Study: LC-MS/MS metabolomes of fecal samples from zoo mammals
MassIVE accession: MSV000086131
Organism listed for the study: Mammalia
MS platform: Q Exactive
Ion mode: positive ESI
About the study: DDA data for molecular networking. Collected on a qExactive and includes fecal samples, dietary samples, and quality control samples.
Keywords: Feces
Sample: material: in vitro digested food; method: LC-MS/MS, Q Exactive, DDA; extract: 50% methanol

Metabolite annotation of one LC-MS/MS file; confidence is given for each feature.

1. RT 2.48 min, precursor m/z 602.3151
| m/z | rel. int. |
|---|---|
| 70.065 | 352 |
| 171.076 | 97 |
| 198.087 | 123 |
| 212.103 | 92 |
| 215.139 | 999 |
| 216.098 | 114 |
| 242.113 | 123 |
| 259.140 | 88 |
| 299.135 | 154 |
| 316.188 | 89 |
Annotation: Fragments: 242.113 C10H16N3O4+, 216.098 C8H14N3O4+, 215.139 C10H19N2O3+, 198.087 C8H12N3O3+, 171.076 C7H11N2O3+, 70.065 C4H8N+. Ion C25H44N7O10+, likely [M+H]+ of C25H43N7O10; structure open. (p = 0.93)

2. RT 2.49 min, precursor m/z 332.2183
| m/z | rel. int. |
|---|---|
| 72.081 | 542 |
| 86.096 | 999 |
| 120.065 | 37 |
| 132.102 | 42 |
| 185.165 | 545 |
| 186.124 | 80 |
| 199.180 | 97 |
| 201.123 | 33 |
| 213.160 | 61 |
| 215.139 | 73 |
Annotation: Fragment formulas: 215.139 C10H19N2O3+, 199.180 C11H23N2O+, 186.124 C8H16N3O2+, 185.165 C10H21N2O+, 86.096 C5H12N+, 72.081 C4H10N+. Ion C15H30N3O5+, likely [M+H]+ of C15H29N3O5; structure open. (p = 0.98).
Possible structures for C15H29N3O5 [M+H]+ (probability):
- Leu-Val-Thr, CC(C)CC(N)C(=O)NC(C(=O)NC(C(=O)O)C(C)O)C(C)C, p=9%
- Ile-Val-Thr, CCC(C)C(N)C(=O)NC(C(=O)NC(C(=O)O)C(C)O)C(C)C, p=3%
- none of these, p=88%

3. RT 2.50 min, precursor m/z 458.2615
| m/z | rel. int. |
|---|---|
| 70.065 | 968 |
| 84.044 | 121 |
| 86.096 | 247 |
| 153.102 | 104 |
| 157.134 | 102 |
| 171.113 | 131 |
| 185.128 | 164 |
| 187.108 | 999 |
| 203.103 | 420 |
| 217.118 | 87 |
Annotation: Fragment formulas: 187.108 C8H15N2O3+, 70.065 C4H8N+. Ion C20H36N5O7+, likely [M+H]+ of C20H35N5O7; structure open. Class: Polypeptides. (p = 0.92)

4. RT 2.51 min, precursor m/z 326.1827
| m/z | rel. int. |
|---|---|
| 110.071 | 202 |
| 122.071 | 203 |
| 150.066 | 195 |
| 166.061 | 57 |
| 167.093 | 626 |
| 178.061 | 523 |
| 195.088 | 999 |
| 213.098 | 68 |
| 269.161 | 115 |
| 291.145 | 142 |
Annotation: Fragment formulas: 195.088 C8H11N4O2+, 178.061 C8H8N3O2+, 167.093 C7H11N4O+. Ion C14H24N5O4+, likely [M+H]+ of C14H23N5O4; structure open. Class: Polypeptides. (p = 1.00)

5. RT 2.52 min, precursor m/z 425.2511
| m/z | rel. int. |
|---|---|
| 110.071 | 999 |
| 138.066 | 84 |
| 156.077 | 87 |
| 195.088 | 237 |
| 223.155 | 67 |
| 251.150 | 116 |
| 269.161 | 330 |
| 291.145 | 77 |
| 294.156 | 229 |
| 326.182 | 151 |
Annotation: Assigned ions: 326.182 C14H24N5O4+, 294.156 C13H20N5O3+, 269.161 C12H21N4O3+, 251.150 C12H19N4O2+, 195.088 C8H11N4O2+, 110.071 C5H8N3+. Ion C19H33N6O5+, likely [M+H]+ of C19H32N6O5; structure open. Class: Polypeptides. (p = 0.98).
Possible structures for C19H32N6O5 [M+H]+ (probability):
- CCC(C)C(NC(=O)C(Cc1cnc[nH]1)NC(=O)CNC(=O)C(N)C(C)C)C(=O)O (in silico), p=6%
- CC(C)CC(NC(=O)C(Cc1cnc[nH]1)NC(=O)CNC(=O)C(N)C(C)C)C(=O)O (in silico), p=4%
- none of these, p=90%
